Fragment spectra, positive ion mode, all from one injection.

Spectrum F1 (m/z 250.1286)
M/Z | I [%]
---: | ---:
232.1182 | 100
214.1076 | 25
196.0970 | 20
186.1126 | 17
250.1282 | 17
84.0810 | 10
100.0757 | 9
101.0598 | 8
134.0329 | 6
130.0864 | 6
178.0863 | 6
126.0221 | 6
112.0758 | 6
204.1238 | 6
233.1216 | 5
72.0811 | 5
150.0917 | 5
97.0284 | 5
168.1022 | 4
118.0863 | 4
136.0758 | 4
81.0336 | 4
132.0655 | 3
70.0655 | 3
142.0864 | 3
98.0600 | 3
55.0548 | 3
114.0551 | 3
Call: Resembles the [M+H]+ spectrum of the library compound (CC(CO)NC(C=O)C(O)C(O)C(O)CO, m/z 238.1285); the precursor differs by +C. That gives C10H19NO6 ([M+H]+). The scaffold is a hypothesis. Elutes at 19 s.
Fragment ions: 70.0655 C4H8N+ | 84.0810 C5H10N+ | 97.0284 C5H5O2+ | 98.0600 C5H8NO+ | 100.0757 C5H10NO+ | 112.0758 C6H10NO+ | 114.0551 C5H8NO2+ | 118.0863 C5H12NO2+ | 130.0864 C6H12NO2+ | 136.0758 C8H10NO+ | 142.0864 C7H12NO2+ | 150.0917 C9H12NO+ | 168.1022 C9H14NO2+ (CH6O4 lost) | 178.0863 C10H12NO2+ (H8O4 lost) | 186.1126 C9H16NO3+ (CH2O2 + H2O lost) | 196.0970 C10H14NO3+ (3 H2O lost) | 214.1076 C10H16NO4+ (2 H2O lost) | 232.1182 C10H18NO5+ (H2O lost) | 250.1282 precursor

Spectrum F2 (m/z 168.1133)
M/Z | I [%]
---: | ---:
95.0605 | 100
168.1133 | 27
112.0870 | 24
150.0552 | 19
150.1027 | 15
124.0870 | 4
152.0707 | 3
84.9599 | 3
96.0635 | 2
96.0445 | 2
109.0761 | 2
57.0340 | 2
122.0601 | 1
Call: C8H13N3O, [M+H]+, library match (level 2). SMILES CCC(=O)NCCc1c[nH]cn1 Stereochemistry is not determined. Elutes at 20 s.
Fragment ions: 57.0340 C3H5O+ | 95.0605 C5H7N2+ (piece *CCc1c[nH]cn1) | 96.0445 C5H6NO+ (C3H8N2 lost) | 109.0761 C6H9N2+ (C2H5NO lost) | 112.0870 C5H10N3+ (piece *NCCc1c[nH]cn1) | 122.0601 C7H8NO+ (CH6N2 lost) | 124.0870 C6H10N3+ (C2H4O lost) | 150.1027 C8H12N3+ (H2O lost) | 168.1133 precursor

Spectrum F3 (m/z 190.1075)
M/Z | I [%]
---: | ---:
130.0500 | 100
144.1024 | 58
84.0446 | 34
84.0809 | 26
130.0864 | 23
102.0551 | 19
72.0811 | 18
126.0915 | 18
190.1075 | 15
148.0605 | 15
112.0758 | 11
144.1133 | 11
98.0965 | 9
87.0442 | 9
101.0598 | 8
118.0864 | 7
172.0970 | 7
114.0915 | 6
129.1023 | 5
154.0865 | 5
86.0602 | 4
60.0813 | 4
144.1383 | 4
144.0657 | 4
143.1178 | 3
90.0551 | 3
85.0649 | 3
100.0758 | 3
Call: The ion is C8H16NO4+. (p = 1.00). Elutes at 20 s.
Fragment ions: 60.0813 C3H10N+ | 72.0811 C4H10N+ | 84.0446 C4H6NO+ | 84.0809 C5H10N+ | 86.0602 C4H8NO+ | 87.0442 C4H7O2+ | 98.0965 C6H12N+ (C2H4O4 lost) | 101.0598 C5H9O2+ (C3H7NO2 lost) | 102.0551 C4H8NO2+ (C4H8O2 lost) | 112.0758 C6H10NO+ (C2H6O3 lost) | 114.0915 C6H12NO+ (C2H4O3 lost) | 118.0864 C5H12NO2+ (C3H4O2 lost) | 126.0915 C7H12NO+ (CH2O2 + H2O lost) | 130.0500 C5H8NO3+ (C3H8O lost) | 130.0864 C6H12NO2+ (C2H4O2 lost) | 144.0657 C6H10NO3+ (C2H6O lost) | 144.1024 C7H14NO2+ (CH2O2 lost) | 148.0605 C5H10NO4+ (C3H6 lost) | 154.0865 C8H12NO2+ (2 H2O lost) | 172.0970 C8H14NO3+ (H2O lost) | 190.1075 precursor

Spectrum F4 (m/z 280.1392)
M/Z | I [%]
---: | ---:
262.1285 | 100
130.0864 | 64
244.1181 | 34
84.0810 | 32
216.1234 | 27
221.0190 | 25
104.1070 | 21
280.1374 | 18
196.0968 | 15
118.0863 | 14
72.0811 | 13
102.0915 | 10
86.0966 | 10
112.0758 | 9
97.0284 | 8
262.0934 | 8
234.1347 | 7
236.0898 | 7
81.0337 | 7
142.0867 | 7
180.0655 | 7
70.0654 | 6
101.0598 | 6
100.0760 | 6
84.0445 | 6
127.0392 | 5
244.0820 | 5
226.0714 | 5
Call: Ion C11H22NO7+, likely [M+H]+ of C11H21NO7; structure open. (p = 0.95). Elutes at 20 s.
Fragment ions: 70.0654 C4H8N+ | 72.0811 C4H10N+ | 81.0337 C5H5O+ | 84.0445 C4H6NO+ | 84.0810 C5H10N+ | 86.0966 C5H12N+ | 97.0284 C5H5O2+ | 100.0760 C5H10NO+ | 101.0598 C5H9O2+ | 102.0915 C5H12NO+ | 104.1070 C5H14NO+ | 112.0758 C6H10NO+ | 118.0863 C5H12NO2+ | 127.0392 C6H7O3+ | 130.0864 C6H12NO2+ | 142.0867 C7H12NO2+ | 180.0655 C9H10NO3+ | 196.0968 C10H14NO3+ (CH8O4 lost) | 216.1234 C10H18NO4+ (CH2O2 + H2O lost) | 234.1347 C10H20NO5+ (CH2O2 lost) | 244.1181 C11H18NO5+ (2 H2O lost) | 262.1285 C11H20NO6+ (H2O lost) | 280.1374 precursor
Possible structures for C11H21NO7 [M+H]+ (probability): O=C(O)CCCCNCC(=O)C(O)C(O)C(O)CO, p=0.08 | CC(C)C(NC(C=O)C(O)C(O)C(O)CO)C(=O)O, p=0.05 | CC(C)C(NCC(=O)C(O)C(O)C(O)CO)C(=O)O, p=0.03 | none of these, p=0.84

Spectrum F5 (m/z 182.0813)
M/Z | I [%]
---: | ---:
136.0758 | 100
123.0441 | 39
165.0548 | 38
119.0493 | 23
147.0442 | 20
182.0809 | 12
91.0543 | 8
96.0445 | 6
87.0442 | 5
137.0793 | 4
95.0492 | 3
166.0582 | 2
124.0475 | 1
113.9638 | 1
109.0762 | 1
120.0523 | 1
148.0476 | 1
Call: Neutral formula C9H11NO3 ([M+H]+); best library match Tyrosine, SMILES c1(O)ccc(CC(N)C(=O)O)cc1. Elutes at 20 s.
Fragment ions: 91.0543 C7H7+ (C2H5NO3 lost) | 95.0492 C6H7O+ (C3H5NO2 lost) | 119.0493 C8H7O+ (CH5NO2 lost) | 123.0441 C7H7O2+ (C2H5NO lost) | 136.0758 C8H10NO+ (CH2O2 lost) | 147.0442 C9H7O2+ (H2O + NH3 lost) | 165.0548 C9H9O3+ (NH3 lost) | 182.0809 precursor

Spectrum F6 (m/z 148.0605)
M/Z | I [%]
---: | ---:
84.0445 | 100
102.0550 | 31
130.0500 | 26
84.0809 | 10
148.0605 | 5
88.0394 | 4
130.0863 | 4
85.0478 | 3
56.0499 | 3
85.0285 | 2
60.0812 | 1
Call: Level 2: glutamic acid | C5H9NO4 | [M+H]+ | NC(CCC(=O)O)C(=O)O Regioisomers cannot be ruled out by MS2. Elutes at 21 s.
Fragment ions: 56.0499 C3H6N+ (C2H4O4 lost) | 84.0445 C4H6NO+ (CH2O2 + H2O lost) | 85.0285 C4H5O2+ (CH5NO2 lost) | 102.0550 C4H8NO2+ (CH2O2 lost) | 130.0500 C5H8NO3+ (H2O lost) | 148.0605 precursor

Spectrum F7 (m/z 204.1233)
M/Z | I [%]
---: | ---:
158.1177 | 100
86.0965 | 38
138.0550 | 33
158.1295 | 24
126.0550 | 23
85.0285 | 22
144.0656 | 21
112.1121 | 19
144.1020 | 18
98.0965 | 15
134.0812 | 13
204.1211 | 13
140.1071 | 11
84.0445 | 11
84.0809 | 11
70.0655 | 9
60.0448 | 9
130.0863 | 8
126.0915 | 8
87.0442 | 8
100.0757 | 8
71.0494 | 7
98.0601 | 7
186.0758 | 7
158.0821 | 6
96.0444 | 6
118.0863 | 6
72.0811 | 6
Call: The ion is C9H18NO4+. (p = 1.00). Elutes at 22 s.
Fragment ions: 60.0448 C2H6NO+ | 70.0655 C4H8N+ | 71.0494 C4H7O+ | 72.0811 C4H10N+ | 84.0445 C4H6NO+ | 84.0809 C5H10N+ | 85.0285 C4H5O2+ | 86.0965 C5H12N+ | 87.0442 C4H7O2+ | 96.0444 C5H6NO+ | 98.0601 C5H8NO+ | 98.0965 C6H12N+ | 100.0757 C5H10NO+ | 112.1121 C7H14N+ (C2H4O4 lost) | 118.0863 C5H12NO2+ (C4H6O2 lost) | 126.0550 C6H8NO2+ (C3H10O2 lost) | 126.0915 C7H12NO+ (C2H6O3 lost) | 130.0863 C6H12NO2+ (C3H6O2 lost) | 134.0812 C5H12NO3+ (C4H6O lost) | 138.0550 C7H8NO2+ (C2H10O2 lost) | 140.1071 C8H14NO+ (CH2O2 + H2O lost) | 144.0656 C6H10NO3+ (C3H8O lost) | 144.1020 C7H14NO2+ (C2H4O2 lost) | 158.0821 C7H12NO3+ (C2H6O lost) | 158.1177 C8H16NO2+ (CH2O2 lost) | 204.1211 precursor

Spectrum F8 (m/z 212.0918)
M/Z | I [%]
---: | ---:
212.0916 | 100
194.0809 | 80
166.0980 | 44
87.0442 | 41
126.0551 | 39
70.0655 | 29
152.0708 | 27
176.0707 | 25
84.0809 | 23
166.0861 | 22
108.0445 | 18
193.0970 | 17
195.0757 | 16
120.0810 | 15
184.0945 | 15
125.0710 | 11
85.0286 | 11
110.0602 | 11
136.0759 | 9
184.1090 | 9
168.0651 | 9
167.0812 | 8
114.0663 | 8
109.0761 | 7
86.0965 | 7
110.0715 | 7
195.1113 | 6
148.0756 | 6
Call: Ion C10H14NO4+, likely [M+H]+ of C10H13NO4; structure open. (p = 0.78). Elutes at 22 s.
Fragment ions: 70.0655 C4H8N+ | 84.0809 C5H10N+ | 85.0286 C4H5O2+ | 87.0442 C4H7O2+ | 108.0445 C6H6NO+ | 110.0602 C6H8NO+ | 120.0810 C8H10N+ (C2H4O4 lost) | 126.0551 C6H8NO2+ (C4H6O2 lost) | 136.0759 C8H10NO+ (C2H4O3 lost) | 148.0756 C9H10NO+ (CH2O2 + H2O lost) | 152.0708 C8H10NO2+ (C2H4O2 lost) | 166.0861 C9H12NO2+ (CH2O2 lost) | 168.0651 C8H10NO3+ (C2H4O lost) | 176.0707 C10H10NO2+ (2 H2O lost) | 194.0809 C10H12NO3+ (H2O lost) | 212.0916 precursor
Possible structures for C10H13NO4 [M+H]+ (probability): 4-[2-formyl-5-(hydroxymethyl)pyrrol-1-yl]butanoic acid, O=Cc1ccc(CO)n1CCCC(=O)O, p=0.14 | none of these, p=0.86

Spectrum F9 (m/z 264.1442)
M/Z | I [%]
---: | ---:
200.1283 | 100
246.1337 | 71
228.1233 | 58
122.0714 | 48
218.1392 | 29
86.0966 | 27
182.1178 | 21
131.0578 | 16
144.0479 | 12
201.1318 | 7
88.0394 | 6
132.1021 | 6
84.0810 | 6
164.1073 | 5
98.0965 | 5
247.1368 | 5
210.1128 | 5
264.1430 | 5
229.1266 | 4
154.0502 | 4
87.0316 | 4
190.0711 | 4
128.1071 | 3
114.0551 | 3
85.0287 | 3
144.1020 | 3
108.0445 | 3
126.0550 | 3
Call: Level 3: related to the [M+H]+ ion of a known compound, CC(C)CC(NC(C=O)C(O)C(O)C(O)CO)C(=O)O, with -CH2O (-30.0106 Da). Ion C11H22NO6+, neutral C11H21NO6. Treat the relationship as a lead only. Elutes at 23 s.
Fragment ions: 85.0287 C4H5O2+ | 86.0966 C5H12N+ | 88.0394 C3H6NO2+ | 98.0965 C6H12N+ | 114.0551 C5H8NO2+ | 126.0550 C6H8NO2+ | 128.1071 C7H14NO+ | 132.1021 C6H14NO2+ | 144.1020 C7H14NO2+ | 164.1073 C10H14NO+ | 182.1178 C10H16NO2+ (CH6O4 lost) | 190.0711 C7H12NO5+ (C4H10O lost) | 200.1283 C10H18NO3+ (CH2O2 + H2O lost) | 210.1128 C11H16NO3+ (3 H2O lost) | 218.1392 C10H20NO4+ (CH2O2 lost) | 228.1233 C11H18NO4+ (2 H2O lost) | 246.1337 C11H20NO5+ (H2O lost) | 264.1430 precursor

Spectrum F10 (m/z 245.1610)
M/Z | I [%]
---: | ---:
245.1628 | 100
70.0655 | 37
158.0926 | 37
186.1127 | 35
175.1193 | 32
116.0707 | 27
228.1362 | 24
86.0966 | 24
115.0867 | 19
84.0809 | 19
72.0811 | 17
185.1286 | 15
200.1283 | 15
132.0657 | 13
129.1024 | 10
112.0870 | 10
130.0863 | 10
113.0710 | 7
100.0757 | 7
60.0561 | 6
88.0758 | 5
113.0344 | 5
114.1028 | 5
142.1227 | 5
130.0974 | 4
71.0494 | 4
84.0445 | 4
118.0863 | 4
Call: Tentative: C4:0 N-Acyl Arginine (C10H20N4O3, [M+H]+), CCCC(=O)NC(CCCN=C(N)N)C(=O)O, or a close isomer. Elutes at 24 s.
Fragment ions: 70.0655 C4H8N+ | 71.0494 C4H7O+ | 72.0811 C4H10N+ | 88.0758 C4H10NO+ | 100.0757 C5H10NO+ | 112.0870 C5H10N3+ | 113.0710 C5H9N2O+ | 114.1028 C5H12N3+ | 115.0867 C5H11N2O+ | 116.0707 C5H10NO2+ | 130.0974 C5H12N3O+ | 142.1227 C8H16NO+ | 158.0926 C6H12N3O2+ (C4H9NO lost) | 175.1193 C6H15N4O2+ (C4H6O lost) | 185.1286 C9H17N2O2+ (CH4N2O lost) | 186.1127 C9H16NO3+ (CH5N3 lost) | 245.1628 precursor

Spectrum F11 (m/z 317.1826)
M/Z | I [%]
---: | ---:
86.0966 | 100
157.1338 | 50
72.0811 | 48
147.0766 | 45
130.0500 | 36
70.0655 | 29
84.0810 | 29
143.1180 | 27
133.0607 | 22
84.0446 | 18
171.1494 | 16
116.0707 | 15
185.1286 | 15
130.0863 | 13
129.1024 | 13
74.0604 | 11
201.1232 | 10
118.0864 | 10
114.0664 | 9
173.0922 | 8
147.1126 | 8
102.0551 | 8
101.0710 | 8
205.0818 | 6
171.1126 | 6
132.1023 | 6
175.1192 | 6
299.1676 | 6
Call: Ion C13H25N4O5+, likely [M+H]+ of C13H24N4O5; structure open. (p = 0.97). Elutes at 25 s.
Fragment ions: 70.0655 C4H8N+ | 72.0811 C4H10N+ | 74.0604 C3H8NO+ | 84.0446 C4H6NO+ | 84.0810 C5H10N+ | 86.0966 C5H12N+ | 101.0710 C4H9N2O+ | 102.0551 C4H8NO2+ | 114.0664 C4H8N3O+ | 116.0707 C5H10NO2+ | 118.0864 C5H12NO2+ | 129.1024 C6H13N2O+ | 130.0500 C5H8NO3+ | 130.0863 C6H12NO2+ | 132.1023 C6H14NO2+ | 133.0607 C4H9N2O3+ | 143.1180 C7H15N2O+ | 147.0766 C5H11N2O3+ | 147.1126 C6H15N2O2+ | 157.1338 C8H17N2O+ | 171.1126 C8H15N2O2+ | 171.1494 C9H19N2O+ | 173.0922 C7H13N2O3+ | 175.1192 C6H15N4O2+ | 185.1286 C9H17N2O2+ | 201.1232 C9H17N2O3+ | 205.0818 C7H13N2O5+

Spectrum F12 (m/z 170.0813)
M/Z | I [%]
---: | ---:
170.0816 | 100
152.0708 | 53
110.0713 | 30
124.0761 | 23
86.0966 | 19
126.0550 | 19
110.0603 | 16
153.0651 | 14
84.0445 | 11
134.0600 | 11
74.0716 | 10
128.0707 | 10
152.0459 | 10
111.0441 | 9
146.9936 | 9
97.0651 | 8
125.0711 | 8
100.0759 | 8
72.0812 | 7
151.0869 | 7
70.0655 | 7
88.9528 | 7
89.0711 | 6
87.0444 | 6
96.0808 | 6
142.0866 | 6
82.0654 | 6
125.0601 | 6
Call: The ion is C8H12NO3+. (p = 1.00). Elutes at 25 s.
Fragment ions: 70.0655 C4H8N+ | 72.0812 C4H10N+ (C4H2O3 lost) | 82.0654 C5H8N+ (C3H4O3 lost) | 84.0445 C4H6NO+ (C4H6O2 lost) | 86.0966 C5H12N+ (C3O3 lost) | 87.0444 C4H7O2+ (C4H5NO lost) | 96.0808 C6H10N+ (C2H2O3 lost) | 97.0651 C6H9O+ (C2H3NO2 lost) | 100.0759 C5H10NO+ (C3H2O2 lost) | 110.0603 C6H8NO+ (C2H4O2 lost) | 111.0441 C6H7O2+ (C2H5NO lost) | 124.0761 C7H10NO+ (CH2O2 lost) | 125.0601 C7H9O2+ (CH3NO lost) | 126.0550 C6H8NO2+ (C2H4O lost) | 128.0707 C6H10NO2+ (C2H2O lost) | 134.0600 C8H8NO+ (2 H2O lost) | 142.0866 C7H12NO2+ (CO lost) | 152.0708 C8H10NO2+ (H2O lost) | 170.0816 precursor
Possible structures for C8H11NO3 [M+H]+ (probability): pyridoxine, Cc1ncc(CO)c(CO)c1O, p=0.22 | N-[(3R)-3-hydroxy-6-oxocyclohexen-1-yl]acetamide, CC(=O)NC1=CC(O)CCC1=O, p=0.04 | none of these, p=0.74
